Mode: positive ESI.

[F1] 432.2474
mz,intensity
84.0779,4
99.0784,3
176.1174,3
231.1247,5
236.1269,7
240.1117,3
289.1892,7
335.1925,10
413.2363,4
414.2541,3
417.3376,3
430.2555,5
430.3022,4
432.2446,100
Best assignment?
Likely formula C21H35N3O5 ([M+Na]+, ion C21H35N3NaO5+). Another ion of the same compound would help confirm this. Estimated probability 0.92. Observed at 4.4 min.
Assigned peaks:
  176.1174: C10H14N3+
  231.1247: C14H17NO2+•
  236.1269: C13H18NO3+
  289.1892: C17H25N2O2+
  335.1925: C16H28N2NaO4+ (C5H7NO lost)
  432.2446: precursor

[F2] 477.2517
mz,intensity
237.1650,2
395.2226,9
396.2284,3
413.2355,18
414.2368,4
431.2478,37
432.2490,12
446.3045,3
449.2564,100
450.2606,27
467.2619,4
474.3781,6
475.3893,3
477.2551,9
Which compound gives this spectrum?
Not annotated. Observed at 5.9 min.

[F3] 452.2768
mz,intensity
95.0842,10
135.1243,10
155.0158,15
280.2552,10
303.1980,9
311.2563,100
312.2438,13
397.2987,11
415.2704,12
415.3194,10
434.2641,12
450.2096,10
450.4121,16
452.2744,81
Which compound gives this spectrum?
Fragments are those of a lysophosphatidylethanolamine. Mass fits LPE 16:1, C21H42NO7P, as [M+H]+. Observed at 7.1 min.
Assigned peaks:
  95.0842: C7H11+
  311.2563: C19H35O3+
  434.2641: C21H41NO6P+ (H2O lost)
  452.2744: precursor

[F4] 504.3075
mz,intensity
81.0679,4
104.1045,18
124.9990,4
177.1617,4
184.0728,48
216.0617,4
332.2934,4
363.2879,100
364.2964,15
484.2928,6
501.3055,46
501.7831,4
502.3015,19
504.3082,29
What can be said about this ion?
The ion is C25H47NO7P+. Likely class: Glycerophospholipids. Estimated probability 1.00. Observed at 7.5 min.
Assigned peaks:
  184.0728: C5H15NO4P+
  216.0617: C5H15NO6P+
  332.2934: C22H38NO+
  363.2879: C23H39O3+
  364.2964: C19H43NO3P+

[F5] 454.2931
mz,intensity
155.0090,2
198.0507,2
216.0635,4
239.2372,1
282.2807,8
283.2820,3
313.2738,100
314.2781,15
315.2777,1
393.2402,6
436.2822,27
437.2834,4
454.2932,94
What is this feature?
lysophosphatidylethanolamine; LPE 16:0; C21H44NO7P; [M+H]+. Branching and the place of the chain on the backbone are not determined. Observed at 7.5 min.

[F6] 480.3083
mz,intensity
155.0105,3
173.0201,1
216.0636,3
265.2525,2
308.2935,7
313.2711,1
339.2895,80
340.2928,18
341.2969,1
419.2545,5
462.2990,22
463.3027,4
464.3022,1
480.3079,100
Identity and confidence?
Fragments are those of a lysophosphatidylethanolamine. Mass fits LPE 18:1, C23H46NO7P, as [M+H]+. Observed at 7.7 min.
Assigned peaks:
  308.2935: C20H38NO+
  419.2545: C21H40O6P+ (C2H7NO lost)
  480.3079: precursor

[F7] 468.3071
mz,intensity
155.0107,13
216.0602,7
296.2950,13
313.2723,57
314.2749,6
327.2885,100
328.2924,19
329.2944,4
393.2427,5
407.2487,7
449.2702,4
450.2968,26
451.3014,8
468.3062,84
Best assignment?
LPE 17:0, C22H46NO7P, [M+H]+; lysophosphatidylethanolamine by its class-specific fragments. Observed at 7.9 min.
Assigned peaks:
  313.2723: C19H37O3+
  327.2885: C20H39O3+
  468.3062: precursor

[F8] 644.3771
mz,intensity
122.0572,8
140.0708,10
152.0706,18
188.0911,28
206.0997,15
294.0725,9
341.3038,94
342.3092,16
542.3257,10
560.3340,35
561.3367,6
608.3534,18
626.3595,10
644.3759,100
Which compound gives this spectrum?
Likely formula C29H58NO12P ([M+H]+, ion C29H59NO12P+). Estimated probability 0.93. Observed at 8.1 min.
Candidates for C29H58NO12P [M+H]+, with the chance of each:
  CCCCCCCCCCCCCCCCCC(=O)OCC(O)COP(=O)(O)OCCNCC1(O)OCC(O)C(O)C1O 32%
  CCCCCCCCCCCCCCCCCC(=O)OC(CO)COP(=O)(O)OCCNCC1(O)OCC(O)C(O)C1O 17%
  not listed 51%
Assigned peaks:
  188.0911: C8H14NO4+
  294.0725: C10H17NO7P+
  341.3038: C21H41O3+
  608.3534: C29H55NO10P+ (2 H2O lost)
  626.3595: C29H57NO11P+ (H2O lost)
  644.3759: precursor

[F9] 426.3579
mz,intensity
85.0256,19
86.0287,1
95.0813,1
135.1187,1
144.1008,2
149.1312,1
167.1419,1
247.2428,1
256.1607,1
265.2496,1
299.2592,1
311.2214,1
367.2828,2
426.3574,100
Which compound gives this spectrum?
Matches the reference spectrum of CAR 18:1: C25H47NO4, ion [M+H]+. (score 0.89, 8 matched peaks). Observed at 8.2 min.
Assigned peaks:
  144.1008: C7H14NO2+
  367.2828: C22H39O4+ (C3H9N lost)
  426.3574: precursor

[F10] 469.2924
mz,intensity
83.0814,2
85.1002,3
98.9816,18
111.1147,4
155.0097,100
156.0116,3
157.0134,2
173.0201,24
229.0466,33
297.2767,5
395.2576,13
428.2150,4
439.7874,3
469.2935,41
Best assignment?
[M+H]+ of LPG O-16:1, C22H45O8P. Estimated probability 0.92. Observed at 8.2 min.
Assigned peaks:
  155.0097: C3H8O5P+
  173.0201: C3H10O6P+
  297.2767: C19H37O2+
  469.2935: precursor

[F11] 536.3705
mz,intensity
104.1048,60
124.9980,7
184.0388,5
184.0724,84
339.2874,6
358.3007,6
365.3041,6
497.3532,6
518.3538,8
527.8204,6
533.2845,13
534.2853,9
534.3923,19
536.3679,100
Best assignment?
[M+H]+ of LPC 19:1, C27H54NO7P (rule-based lipid annotation). Observed at 8.3 min.
Assigned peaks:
  124.9980: C2H6O4P+
  184.0724: C5H15NO4P+
  339.2874: C21H39O3+
  536.3679: precursor

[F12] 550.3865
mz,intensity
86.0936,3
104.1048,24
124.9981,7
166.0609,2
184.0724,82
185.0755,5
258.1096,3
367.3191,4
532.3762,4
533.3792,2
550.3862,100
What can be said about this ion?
LPC 20:1, C28H56NO7P, [M+H]+; lysophosphatidylcholine by its class-specific fragments. Double-bond position and branching are not determined. Observed at 8.7 min.
Assigned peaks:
  124.9981: C2H6O4P+
  184.0724: C5H15NO4P+
  367.3191: C23H43O3+
  550.3862: precursor

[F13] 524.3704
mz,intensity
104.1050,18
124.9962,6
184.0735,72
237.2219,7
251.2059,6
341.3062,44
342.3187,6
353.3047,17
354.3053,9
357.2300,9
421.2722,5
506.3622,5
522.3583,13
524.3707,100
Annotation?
lysophosphatidylcholine; LPC 18:0; C26H54NO7P; [M+H]+. Observed at 8.9 min.
Assigned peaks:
  184.0735: C12H10NO+
  341.3062: C24H39N+•
  353.3047: C25H39N+•
  524.3707: precursor

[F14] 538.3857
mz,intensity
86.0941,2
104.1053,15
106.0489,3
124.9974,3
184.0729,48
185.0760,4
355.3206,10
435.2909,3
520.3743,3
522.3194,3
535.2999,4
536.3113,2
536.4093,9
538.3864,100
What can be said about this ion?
Lipid: LPC 19:0 (C27H56NO7P, [M+H]+). Observed at 9.0 min.
Assigned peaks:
  104.1053: C5H14NO+
  106.0489: C3H8NO3+
  184.0729: C5H15NO4P+
  355.3206: C25H41N+•
  520.3743: C27H55NO6P+ (H2O lost)
  538.3864: precursor

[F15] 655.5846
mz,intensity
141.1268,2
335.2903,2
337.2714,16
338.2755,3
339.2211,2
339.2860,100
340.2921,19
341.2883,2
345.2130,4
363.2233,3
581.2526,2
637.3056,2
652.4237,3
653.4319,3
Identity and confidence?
The ion is C38H80NaO6+. Estimated probability 0.91. Observed at 10.2 min.

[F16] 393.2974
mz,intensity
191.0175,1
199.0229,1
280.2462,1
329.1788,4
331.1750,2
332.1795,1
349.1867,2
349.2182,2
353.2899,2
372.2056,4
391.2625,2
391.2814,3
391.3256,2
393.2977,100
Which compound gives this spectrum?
Unassigned. Observed at 10.3 min.

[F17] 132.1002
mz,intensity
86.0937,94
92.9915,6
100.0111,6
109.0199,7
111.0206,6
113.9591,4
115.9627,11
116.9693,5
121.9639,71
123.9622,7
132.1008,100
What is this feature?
Unassigned. Observed at 11.4 min.

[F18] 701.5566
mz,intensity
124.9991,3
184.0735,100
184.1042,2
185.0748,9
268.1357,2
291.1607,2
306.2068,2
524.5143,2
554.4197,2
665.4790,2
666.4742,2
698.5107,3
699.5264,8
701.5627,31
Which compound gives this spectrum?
[M+H]+ of SM 34:2;O2, C39H77N2O6P (rule-based lipid annotation). Observed at 11.7 min.
Assigned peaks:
  184.0735: C12H10NO+
  701.5627: precursor

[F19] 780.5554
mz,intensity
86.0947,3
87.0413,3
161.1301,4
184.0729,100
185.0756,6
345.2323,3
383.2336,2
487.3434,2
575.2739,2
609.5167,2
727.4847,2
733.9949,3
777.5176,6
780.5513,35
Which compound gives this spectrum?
PC 36:5, C44H78NO8P, [M+H]+; phosphatidylcholine by its class-specific fragments. Observed at 12.7 min.
Assigned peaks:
  184.0729: C5H15NO4P+
  780.5513: precursor

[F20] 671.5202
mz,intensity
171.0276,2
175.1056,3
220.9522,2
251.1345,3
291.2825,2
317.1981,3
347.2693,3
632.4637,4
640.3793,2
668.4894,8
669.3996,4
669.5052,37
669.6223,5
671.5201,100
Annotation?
Unassigned. Observed at 12.9 min.

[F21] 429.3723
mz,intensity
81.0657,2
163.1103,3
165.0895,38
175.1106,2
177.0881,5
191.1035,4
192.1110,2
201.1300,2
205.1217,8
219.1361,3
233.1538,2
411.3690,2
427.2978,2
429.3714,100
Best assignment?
The ion is C29H49O2+. Estimated probability 0.96. Observed at 13.0 min.
Assigned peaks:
  163.1103: C11H15O+
  165.0895: C10H13O2+
  175.1106: C12H15O+
  205.1217: C13H17O2+
  219.1361: C14H19O2+
  429.3714: precursor

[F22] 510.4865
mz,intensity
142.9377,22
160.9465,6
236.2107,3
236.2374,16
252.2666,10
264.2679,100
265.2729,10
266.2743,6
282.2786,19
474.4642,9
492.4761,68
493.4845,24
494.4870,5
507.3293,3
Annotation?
Fragments are those of a ceramide. Mass fits Cer 18:1;O2/14:0, C32H63NO3, as [M+H]+. Observed at 13.1 min.
Assigned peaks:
  252.2666: C17H34N+
  264.2679: C18H34N+
  474.4642: C32H60NO+ (2 H2O lost)
  492.4761: C32H62NO2+ (H2O lost)

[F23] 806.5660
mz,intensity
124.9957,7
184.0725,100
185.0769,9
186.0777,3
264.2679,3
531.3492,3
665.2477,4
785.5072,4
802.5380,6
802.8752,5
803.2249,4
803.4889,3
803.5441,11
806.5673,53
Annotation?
PC 38:6, C46H80NO8P, [M+H]+; phosphatidylcholine by its class-specific fragments. Observed at 13.1 min.
Assigned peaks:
  184.0725: C5H15NO4P+
  806.5673: precursor

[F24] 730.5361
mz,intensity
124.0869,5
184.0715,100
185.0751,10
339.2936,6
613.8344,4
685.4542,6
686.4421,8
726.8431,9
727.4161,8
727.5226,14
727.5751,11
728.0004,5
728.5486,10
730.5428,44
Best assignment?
[M+H]+ of PC 32:2, C40H76NO8P (rule-based lipid annotation). Observed at 13.1 min.
Assigned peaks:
  184.0715: C5H15NO4P+

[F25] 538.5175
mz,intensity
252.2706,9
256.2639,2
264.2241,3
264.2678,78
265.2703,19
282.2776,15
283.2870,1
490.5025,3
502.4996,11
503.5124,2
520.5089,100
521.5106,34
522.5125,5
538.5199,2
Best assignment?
Cer 18:1;O2/16:0, C34H67NO3, [M+H]+; ceramide by its class-specific fragments. Observed at 13.8 min.
Assigned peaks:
  264.2678: C18H34N+
  282.2776: C18H36NO+
  538.5199: precursor

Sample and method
Source: Mus musculus
Acquired on: maXis
Preparation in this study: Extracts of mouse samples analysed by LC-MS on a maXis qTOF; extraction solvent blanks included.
Model: MUP-uPA
Genotype: Iga knockout
Study: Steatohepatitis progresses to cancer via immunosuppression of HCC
Tags: HCC, NAFLD, NASH
